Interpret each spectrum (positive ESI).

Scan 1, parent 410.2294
pic 70.0653 intensité 100 = C4H8N+
pic 72.0808 intensité 7 = C4H10N+
pic 116.0707 intensité 8 = C5H10NO2+
pic 213.1234 intensité 37 = C10H17N2O3+
pic 257.7543 intensité 2
pic 288.8214 intensité 2
pic 295.1662 intensité 17 = C15H23N2O4+
pic 316.3749 intensité 2
pic 326.8750 intensité 2
pic 345.6934 intensité 2
pic 410.2307 intensité 9 = precursor
Best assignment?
Likely formula C20H31N3O6 ([M+H]+, ion C20H32N3O6+). Confidence 0.99. It comes off at 316 s.
Structure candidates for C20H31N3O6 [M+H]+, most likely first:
  CC(C)(C)OC(=O)N1CCCC1C(=O)N1CCCC1C(=O)N1CCCC1C(=O)O 10%
  CC(C)C(=O)C(=O)NC(C(=O)N1CCCC1C(=O)N1CCCC1C(=O)O)C(C)C (in silico) 6%
  other 84%

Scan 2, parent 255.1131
pic 57.0703 intensité 6 = C4H9+
pic 69.0701 intensité 8 = C5H9+
pic 70.0652 intensité 49 = C4H8N+
pic 87.0174 intensité 5
pic 89.0452 intensité 6
pic 118.0246 intensité 7
pic 130.0650 intensité 100 = C9H8N+
pic 158.0602 intensité 8 = C10H8NO+
pic 186.0047 intensité 7
pic 227.1171 intensité 54 = C14H15N2O+
pic 255.1125 intensité 23 = precursor
Best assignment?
The ion is C15H15N2O2+. Confidence 1.00. It comes off at 322 s.

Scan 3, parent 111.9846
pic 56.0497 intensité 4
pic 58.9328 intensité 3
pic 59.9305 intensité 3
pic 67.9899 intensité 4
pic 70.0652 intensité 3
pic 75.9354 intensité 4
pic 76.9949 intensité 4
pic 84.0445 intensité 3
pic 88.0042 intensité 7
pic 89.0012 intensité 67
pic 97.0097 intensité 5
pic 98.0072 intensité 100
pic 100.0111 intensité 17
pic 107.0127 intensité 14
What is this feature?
Unknown. It comes off at 334 s.

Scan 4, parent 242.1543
pic 159.0677 intensité 7 = C10H9NO+•
pic 168.0797 intensité 1
pic 172.0764 intensité 2 = C11H10NO+
pic 184.0756 intensité 15 = C12H10NO+
pic 185.0840 intensité 13 = C12H11NO+•
pic 186.0916 intensité 3 = C12H12NO+
pic 210.9498 intensité 1
pic 242.1540 intensité 100 = precursor
Annotation?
Formula only (level 4): ion C16H20NO+; adduct uncertain. It comes off at 353 s.

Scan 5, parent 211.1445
pic 55.0545 intensité 50 = C4H7+
pic 67.0544 intensité 54 = C5H7+
pic 69.0700 intensité 48 = C5H9+
pic 70.0653 intensité 59 = C4H8N+
pic 71.0492 intensité 14 = C4H7O+
pic 79.0543 intensité 16 = C6H7+
pic 81.0700 intensité 69 = C6H9+
pic 83.0856 intensité 54 = C6H11+
pic 86.0964 intensité 44 = C5H12N+
pic 91.0544 intensité 15 = C7H7+
pic 93.0700 intensité 26 = C7H9+
pic 95.0857 intensité 99 = C7H11+
pic 97.0649 intensité 22 = C6H9O+
pic 97.1013 intensité 31 = C7H13+
pic 98.0601 intensité 22 = C5H8NO+
pic 105.0700 intensité 15 = C8H9+
pic 107.0857 intensité 16 = C8H11+
pic 109.1014 intensité 56 = C8H13+
pic 119.0857 intensité 32 = C9H11+
pic 133.1017 intensité 25 = C10H13+
pic 147.1172 intensité 13
pic 151.1481 intensité 17
pic 169.0763 intensité 43
pic 175.1481 intensité 58
pic 183.1499 intensité 14 = C10H19N2O+
pic 193.0765 intensité 45
pic 193.1590 intensité 25
pic 211.1442 intensité 100 = precursor
What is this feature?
The ion is C11H19N2O2+. Confidence 1.00. It comes off at 357 s.

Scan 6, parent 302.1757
pic 57.0703 intensité 6 = C4H9+
pic 145.8214 intensité 4
pic 159.0683 intensité 34 = C10H9NO+•
pic 172.0764 intensité 4 = C11H10NO+
pic 176.0708 intensité 16 = C10H10NO2+
pic 186.0551 intensité 14 = C11H8NO2+
pic 201.0787 intensité 15 = C12H11NO2+•
pic 214.0871 intensité 7 = C13H12NO2+
pic 255.8833 intensité 4
pic 278.8985 intensité 5
pic 302.1756 intensité 100 = precursor
Best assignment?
Likely formula C18H23NO3 ([M+H]+, ion C18H24NO3+). Confidence 0.95. It comes off at 371 s.

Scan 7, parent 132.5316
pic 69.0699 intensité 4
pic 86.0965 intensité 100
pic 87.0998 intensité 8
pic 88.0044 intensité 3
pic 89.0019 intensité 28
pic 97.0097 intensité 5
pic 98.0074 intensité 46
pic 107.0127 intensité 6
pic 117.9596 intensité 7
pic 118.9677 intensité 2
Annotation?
Unknown. It comes off at 371 s.

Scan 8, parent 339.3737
pic 72.0809 intensité 100 = C4H10N+
pic 85.8736 intensité 4
pic 167.8669 intensité 4
pic 223.2201 intensité 5
pic 237.2361 intensité 4
pic 322.3466 intensité 57 = C22H44N+
pic 339.3723 intensité 61 = precursor
Which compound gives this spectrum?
The ion is C22H47N2+. Confidence 0.98. It comes off at 383 s.
Structure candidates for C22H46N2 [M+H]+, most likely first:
  N'-[(Z)-octadec-9-enyl]butane-1,4-diamine, CCCCCCCCC=CCCCCCCCCNCCCCN 29%
  other 71%

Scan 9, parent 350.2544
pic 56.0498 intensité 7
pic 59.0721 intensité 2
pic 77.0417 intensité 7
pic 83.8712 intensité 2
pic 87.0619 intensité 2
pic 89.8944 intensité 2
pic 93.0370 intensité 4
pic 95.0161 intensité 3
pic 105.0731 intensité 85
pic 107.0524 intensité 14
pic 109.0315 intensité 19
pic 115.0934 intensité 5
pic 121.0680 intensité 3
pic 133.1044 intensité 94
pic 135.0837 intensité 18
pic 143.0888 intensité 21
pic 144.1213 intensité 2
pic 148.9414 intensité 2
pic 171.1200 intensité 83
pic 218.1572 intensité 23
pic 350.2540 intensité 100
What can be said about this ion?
Unassigned. It comes off at 383 s.

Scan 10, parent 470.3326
pic 57.0701 intensité 14 = C4H9+
pic 78.0694 intensité 2
pic 89.0598 intensité 6 = C4H9O2+
pic 133.0863 intensité 5 = C6H13O3+
pic 171.1380 intensité 100 = C10H19O2+
pic 453.3065 intensité 16 = C22H45O9+
pic 470.3313 intensité 29 = precursor
Which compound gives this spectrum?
Likely formula C22H44O9 ([M+NH4]+, ion C22H48NO9+). Likely class: Fatty Acyls. Confidence 0.97. It comes off at 397 s.
Structure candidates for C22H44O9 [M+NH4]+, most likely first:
  CCCCCCCC(=O)OCCOCCOCCOCCOCCOCCOCCO 49%
  CCCCC(CC)C(=O)OCCOCCOCCOCCOCCOCCOCCO 25%
  other 26%

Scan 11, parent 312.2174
pic 56.0498 intensité 39 = C3H6N+
pic 57.0702 intensité 10 = C4H9+
pic 58.9406 intensité 4
pic 71.0855 intensité 9 = C5H11+
pic 88.0393 intensité 17 = C3H6NO2+
pic 98.0601 intensité 7 = C5H8NO+
pic 116.0708 intensité 19 = C5H10NO2+
pic 150.1280 intensité 6 = C10H16N+
pic 151.1117 intensité 9 = C10H15O+
pic 158.0816 intensité 15 = C7H12NO3+
pic 167.0609 intensité 7
pic 185.0715 intensité 19
pic 197.1544 intensité 13 = C12H21O2+
pic 246.7820 intensité 7
pic 252.1964 intensité 11 = C15H26NO2+
pic 270.0374 intensité 6
pic 312.2177 intensité 100 = precursor
Identity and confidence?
The ion is C17H30NO4+. Confidence 1.00. It comes off at 401 s.
Structure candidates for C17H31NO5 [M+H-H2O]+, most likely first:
  methyl (2S)-4-hydroxy-2-(3-oxododecanoylamino)butanoate, CCCCCCCCCC(=O)CC(=O)NC(CCO)C(=O)OC 36%
  other 64%

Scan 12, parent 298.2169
pic 56.0497 intensité 1 = C3H6N+
pic 57.0703 intensité 1 = C4H9+
pic 69.0701 intensité 1
pic 71.0856 intensité 1
pic 81.0700 intensité 1 = C6H9+
pic 86.0968 intensité 3 = C5H12N+
pic 102.0549 intensité 3
pic 159.0681 intensité 14 = C10H9NO+•
pic 160.0761 intensité 1 = C10H10NO+
pic 166.1593 intensité 1 = C11H20N+
pic 172.0757 intensité 19 = C11H10NO+
pic 173.0837 intensité 2 = C11H11NO+•
pic 186.0910 intensité 1 = C12H12NO+
pic 197.1538 intensité 2
pic 200.1075 intensité 1 = C13H14NO+
pic 220.2057 intensité 10
pic 221.1902 intensité 1 = C15H25O+
pic 233.9005 intensité 1
pic 238.2167 intensité 9
pic 262.2145 intensité 1
pic 280.2278 intensité 2
pic 298.2165 intensité 100 = precursor
What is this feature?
Likely formula C20H27NO ([M+H]+, ion C20H28NO+). Confidence 0.97. It comes off at 412 s.
Structure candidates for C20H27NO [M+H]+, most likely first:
  CCCCCC=CCCCCc1cc(=O)c2ccccc2[nH]1 (in silico) 10%
  other 90%

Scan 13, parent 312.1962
pic 55.0546 intensité 8 = C4H7+
pic 67.0544 intensité 5 = C5H7+
pic 69.0701 intensité 4 = C5H9+
pic 81.0698 intensité 3 = C6H9+
pic 83.0853 intensité 3 = C6H11+
pic 135.1073 intensité 3
pic 151.1120 intensité 5 = C10H15O+
pic 159.0682 intensité 12 = C10H9NO+•
pic 184.0755 intensité 8 = C12H10NO+
pic 188.0708 intensité 11 = C11H10NO2+
pic 196.0756 intensité 12 = C13H10NO+
pic 207.1741 intensité 7 = C14H23O+
pic 210.0912 intensité 7 = C14H12NO+
pic 224.1069 intensité 6 = C15H14NO+
pic 312.1955 intensité 100 = precursor
Which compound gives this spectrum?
Level 4: C20H25NO2 | [M+H]+. It comes off at 412 s.

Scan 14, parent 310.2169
pic 51.9741 intensité 1
pic 55.0545 intensité 1 = C4H7+
pic 57.0700 intensité 1 = C4H9+
pic 67.0544 intensité 1 = C5H7+
pic 69.0698 intensité 1 = C5H9+
pic 75.0035 intensité 1
pic 76.9363 intensité 1
pic 113.9938 intensité 1
pic 159.0681 intensité 7 = C10H9NO+•
pic 172.0760 intensité 13 = C11H10NO+
pic 183.0681 intensité 5 = C12H9NO+•
pic 184.0760 intensité 10 = C12H10NO+
pic 185.0838 intensité 4 = C12H11NO+•
pic 196.0762 intensité 2 = C13H10NO+
pic 197.0842 intensité 2 = C13H11NO+•
pic 198.0913 intensité 3 = C13H12NO+
pic 210.0917 intensité 5 = C14H12NO+
pic 212.1074 intensité 2 = C14H14NO+
pic 224.1062 intensité 1 = C15H14NO+
pic 310.2168 intensité 100 = precursor
What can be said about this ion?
C21H28NO+ fits the precursor and fragments; [M+H]+ of C21H27NO. Structure not assigned. It comes off at 431 s.

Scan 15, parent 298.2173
pic 86.0965 intensité 1
pic 144.0659 intensité 1
pic 159.0681 intensité 10 = C10H9NO+•
pic 160.0759 intensité 1 = C10H10NO+
pic 166.1589 intensité 1
pic 168.0806 intensité 1 = C12H10N+
pic 172.0759 intensité 5 = C11H10NO+
pic 173.0836 intensité 1
pic 184.0759 intensité 14 = C12H10NO+
pic 185.0837 intensité 10 = C12H11NO+•
pic 186.0915 intensité 3 = C12H12NO+
pic 198.0915 intensité 2 = C13H12NO+
pic 199.0997 intensité 1
pic 220.2062 intensité 2
pic 238.2166 intensité 2
pic 280.2295 intensité 1
pic 298.2168 intensité 100 = precursor
What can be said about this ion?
Ion C20H28NO+; neutral C20H27NO, RDBE 8; structure open. It comes off at 432 s.

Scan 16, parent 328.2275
pic 55.0546 intensité 6 = C4H7+
pic 57.0701 intensité 4 = C4H9+
pic 69.0700 intensité 4 = C5H9+
pic 83.0855 intensité 2 = C6H11+
pic 93.0365 intensité 3
pic 132.0441 intensité 3 = C8H6NO+
pic 146.0609 intensité 2 = C9H8NO+
pic 158.0603 intensité 2 = C10H8NO+
pic 159.0679 intensité 16 = C10H9NO+•
pic 160.0755 intensité 4 = C10H10NO+
pic 162.0549 intensité 4 = C9H8NO2+
pic 172.0756 intensité 15 = C11H10NO+
pic 174.0549 intensité 3 = C10H8NO2+
pic 175.0627 intensité 4 = C10H9NO2+•
pic 176.0707 intensité 5 = C10H10NO2+
pic 183.0682 intensité 2 = C12H9NO+•
pic 184.0758 intensité 2 = C12H10NO+
pic 186.0917 intensité 3 = C12H12NO+
pic 188.0707 intensité 3 = C11H10NO2+
pic 198.0916 intensité 3 = C13H12NO+
pic 202.0858 intensité 4 = C12H12NO2+
pic 216.1018 intensité 3 = C13H14NO2+
pic 226.1217 intensité 2
pic 235.8967 intensité 1
pic 263.8904 intensité 4
pic 281.9027 intensité 2
pic 310.2170 intensité 3 = C21H28NO+
pic 328.2271 intensité 100 = precursor
Annotation?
Likely formula C21H29NO2 ([M+H]+, ion C21H30NO2+). Confidence 0.79. It comes off at 439 s.
Structure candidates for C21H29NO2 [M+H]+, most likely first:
  CCCCCCCCCCC=Cc1cc(=O)c2ccccc2n1O (in silico) 6%
  1-hydroxy-3-methyl-2-[(E)-undec-2-enyl]quinolin-4-one, CCCCCCCCC=CCc1c(C)c(=O)c2ccccc2n1O 5%
  other 89%

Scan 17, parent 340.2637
pic 53.9008 intensité 1
pic 57.0700 intensité 1 = C4H9+
pic 57.9875 intensité 1
pic 69.0701 intensité 1 = C5H9+
pic 159.0678 intensité 17 = C10H9NO+•
pic 172.0757 intensité 17 = C11H10NO+
pic 184.0737 intensité 1
pic 186.0914 intensité 3 = C12H12NO+
pic 200.1071 intensité 1 = C13H14NO+
pic 214.1231 intensité 2 = C14H16NO+
pic 214.2266 intensité 1
pic 270.1830 intensité 1
pic 311.9535 intensité 1
pic 340.2631 intensité 100 = precursor
What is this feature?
Likely formula C23H33NO ([M+H]+, ion C23H34NO+). Confidence 0.94. It comes off at 467 s.
Structure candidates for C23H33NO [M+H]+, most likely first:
  CCCCC=CCCCCCCCCc1cc(=O)c2ccccc2[nH]1 (in silico) 14%
  other 86%

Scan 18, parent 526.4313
pic 57.0702 intensité 26 = C4H9+
pic 57.0725 intensité 5
pic 58.9753 intensité 5
pic 62.9630 intensité 4
pic 71.0855 intensité 22 = C5H11+
pic 83.0629 intensité 4
pic 85.1010 intensité 15 = C6H13+
pic 85.8877 intensité 5
pic 87.0439 intensité 5 = C4H7O2+
pic 89.0599 intensité 38
pic 133.0855 intensité 7
pic 227.2003 intensité 100 = C14H27O2+
pic 227.2222 intensité 8
pic 334.4130 intensité 6
pic 509.4128 intensité 10
pic 526.4266 intensité 49 = precursor
Identity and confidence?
Likely formula C27H56O8 ([M+NH4]+, ion C27H60NO8+). Confidence 0.94. It comes off at 502 s.
Structure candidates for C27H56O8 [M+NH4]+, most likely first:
  CCCCCCCCCCCCCOCCOCCOCCOCCOCCOCCOCCO 45%
  CC(C)CCCCCCCCCCOCCOCCOCCOCCOCCOCCOCCO 8%
  CCCCCCCCCCCOCCOCCOCCOCCOCCOCCOCCOCC (in silico) 4%
  CCCCCCCCCCCCOCC(C)OCCOCCOCCOCCOCCOCCO 3%
  other 40%

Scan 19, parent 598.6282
pic 57.0701 intensité 2 = C4H9+
pic 58.0653 intensité 36 = C3H8N+
pic 71.0855 intensité 1
pic 89.0597 intensité 2
pic 91.0542 intensité 31 = C7H7+
pic 101.0986 intensité 1
pic 177.9199 intensité 1
pic 227.2017 intensité 1
pic 254.2832 intensité 2
pic 255.2312 intensité 8
pic 268.2997 intensité 13 = C18H38N+
pic 282.3173 intensité 1
pic 296.3308 intensité 13 = C20H42N+
pic 489.1587 intensité 1
pic 506.5652 intensité 29 = C35H72N+
pic 598.6274 intensité 100 = precursor
What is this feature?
Likely formula C42H80N ([M]+, ion C42H80N+). Confidence 0.94. It comes off at 541 s.
Structure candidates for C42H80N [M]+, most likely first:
  CCCCCCCCCCCCCCCCCC[N+](C)(CCCCCCCCCCCCCCCC)Cc1ccccc1 (in silico) 19%
  benzyl-di(heptadecyl)-methylazanium, CCCCCCCCCCCCCCCCC[N+](C)(CCCCCCCCCCCCCCCCC)Cc1ccccc1 7%
  other 74%

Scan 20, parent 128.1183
pic 58.0653 intensité 2 = C3H8N+
pic 59.0605 intensité 6
pic 70.0651 intensité 56 = C4H8N+
pic 82.0650 intensité 4 = C5H8N+
pic 85.0759 intensité 22
pic 86.0963 intensité 3
pic 87.0916 intensité 2
pic 111.0916 intensité 100 = C6H11N2+
pic 128.1181 intensité 15 = precursor
What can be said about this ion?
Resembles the [M+H]+ spectrum of 1-Methylhistamine (Cn1cnc(CCN)c1, m/z 126.1026); the precursor differs by +H2. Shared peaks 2, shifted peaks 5. So [M+H]+ of C6H13N3. The scaffold is a hypothesis. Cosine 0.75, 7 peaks. It comes off at 544 s.

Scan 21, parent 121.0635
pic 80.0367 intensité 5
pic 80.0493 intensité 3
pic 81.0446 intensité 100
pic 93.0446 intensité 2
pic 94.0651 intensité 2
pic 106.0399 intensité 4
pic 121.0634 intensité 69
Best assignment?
No annotation. It comes off at 584 s.

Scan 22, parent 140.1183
pic 56.0496 intensité 5 = C3H6N+
pic 57.0449 intensité 7 = C2H5N2+
pic 57.9349 intensité 3
pic 58.0289 intensité 22
pic 58.0653 intensité 3
pic 68.0495 intensité 3
pic 70.0652 intensité 2
pic 71.0603 intensité 7 = C3H7N2+
pic 72.0443 intensité 5
pic 81.0446 intensité 3
pic 82.0651 intensité 3
pic 95.0603 intensité 4 = C5H7N2+
pic 97.0759 intensité 4 = C5H9N2+
pic 98.0711 intensité 100 = C4H8N3+
pic 99.0551 intensité 26
pic 99.0915 intensité 4
pic 108.0682 intensité 2
pic 112.0868 intensité 2
pic 116.9718 intensité 9
pic 122.0711 intensité 46
pic 123.0913 intensité 4
pic 140.1177 intensité 13 = precursor
Annotation?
The ion is C7H14N3+. Confidence 1.00. It comes off at 591 s.

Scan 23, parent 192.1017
pic 56.0498 intensité 3
pic 68.0495 intensité 4 = C4H6N+
pic 83.0603 intensité 4
pic 91.0540 intensité 4
pic 103.0542 intensité 10 = C8H7+
pic 105.0696 intensité 12 = C8H9+
pic 108.0555 intensité 6
pic 109.0760 intensité 8
pic 110.0711 intensité 14
pic 111.0787 intensité 8
pic 112.0871 intensité 5
pic 118.0650 intensité 6 = C8H8N+
pic 119.0491 intensité 5 = C8H7O+
pic 120.0807 intensité 27 = C8H10N+
pic 122.0710 intensité 5
pic 123.0790 intensité 4
pic 124.0871 intensité 5
pic 125.0822 intensité 4
pic 129.0698 intensité 7 = C10H9+
pic 134.0710 intensité 5
pic 146.0963 intensité 100 = C10H12N+
pic 149.0823 intensité 12
pic 150.0869 intensité 4
pic 150.1030 intensité 5
pic 151.0975 intensité 15
pic 165.1131 intensité 3
pic 175.0978 intensité 9
pic 192.1016 intensité 15 = precursor
What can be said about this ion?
The ion is C11H14NO2+. Confidence 1.00. It comes off at 592 s.

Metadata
Species: Pseudomonas aeruginosa
Acquired on: Q Exactive
Health: cystic fibrosis clinical isolate
Material: culture
Extract: methanol
Strain: isolate VVP68
Medium: Lysogeny Broth (LB)
Project: P aeruginosa specialized metabolome
Repository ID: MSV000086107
